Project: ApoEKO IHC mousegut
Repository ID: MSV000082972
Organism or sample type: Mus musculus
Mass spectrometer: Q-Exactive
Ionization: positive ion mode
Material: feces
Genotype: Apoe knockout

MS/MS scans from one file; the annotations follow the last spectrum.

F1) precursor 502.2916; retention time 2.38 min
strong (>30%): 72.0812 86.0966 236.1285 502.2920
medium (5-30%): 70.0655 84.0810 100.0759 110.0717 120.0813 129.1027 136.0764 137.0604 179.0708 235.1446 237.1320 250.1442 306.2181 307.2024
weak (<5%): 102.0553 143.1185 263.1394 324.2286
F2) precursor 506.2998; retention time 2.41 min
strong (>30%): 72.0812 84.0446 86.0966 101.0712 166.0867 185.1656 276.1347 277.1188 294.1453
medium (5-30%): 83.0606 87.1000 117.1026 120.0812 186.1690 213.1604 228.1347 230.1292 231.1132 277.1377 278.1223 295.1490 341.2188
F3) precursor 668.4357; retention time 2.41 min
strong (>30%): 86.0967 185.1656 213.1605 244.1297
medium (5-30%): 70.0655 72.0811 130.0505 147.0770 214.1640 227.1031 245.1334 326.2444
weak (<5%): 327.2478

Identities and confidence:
F1 (502.2916): C27H40N3O6+; most likely C27H39N3O6 as [M+H]+. No structure assigned.
Possible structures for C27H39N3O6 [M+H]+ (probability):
COc1cc(CCC(=O)NCCCCNCCCNC(=O)CCc2ccc(O)c(OC)c2)ccc1O (in silico) 0.07
COc1cc(CCC(=O)NCCCN(CCCCN)C(=O)CCc2ccc(O)c(OC)c2)ccc1O (in silico) 0.03
none of these 0.90
Peak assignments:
70.0655: C4H8N+
72.0812: C4H10N+
84.0810: C5H10N+
86.0966: C5H12N+
100.0759: C5H10NO+
102.0553: C4H8NO2+
110.0717: C5H8N3+
120.0813: C8H10N+
129.1027: C6H13N2O+
136.0764: C8H10NO+
137.0604: C8H9O2+
143.1185: C7H15N2O+
179.0708: C10H11O3+
235.1446: C13H19N2O2+
236.1285: C13H18NO3+
250.1442: C14H20NO3+
263.1394: C14H19N2O3+
306.2181: C17H28N3O2+
307.2024: C17H27N2O3+
324.2286: C17H30N3O3+
502.2920: C27H40N3O6+ (precursor)
F2 (506.2998): C25H40N5O6+; most likely C25H39N5O6 as [M+H]+. No structure assigned. Class: Polypeptides.
Possible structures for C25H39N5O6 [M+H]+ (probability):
CCC(C)C(N)C(=O)NC(C(=O)NC(CCC(N)=O)C(=O)NC(Cc1ccccc1)C(=O)O)C(C)C (in silico) 0.20
none of these 0.80
Peak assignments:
72.0812: C4H10N+
83.0606: C4H7N2+
84.0446: C4H6NO+
86.0966: C5H12N+
101.0712: C4H9N2O+
117.1026: C5H13N2O+
120.0812: C8H10N+
166.0867: C9H12NO2+
185.1656: C10H21N2O+
213.1604: C11H21N2O2+
228.1347: C10H18N3O3+
230.1292: C13H16N3O+
231.1132: C13H15N2O2+
276.1347: C14H18N3O3+
277.1188: C14H17N2O4+
294.1453: C14H20N3O4+
341.2188: C16H29N4O4+
F3 (668.4357): C32H58N7O8+; most likely C32H57N7O8 as [M+H]+. No structure assigned.
Peak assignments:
70.0655: C4H8N+
72.0811: C4H10N+
86.0967: C5H12N+
130.0505: C5H8NO3+
147.0770: C5H11N2O3+
185.1656: C10H21N2O+
213.1605: C11H21N2O2+
227.1031: C10H15N2O4+
244.1297: C10H18N3O4+
326.2444: C17H32N3O3+
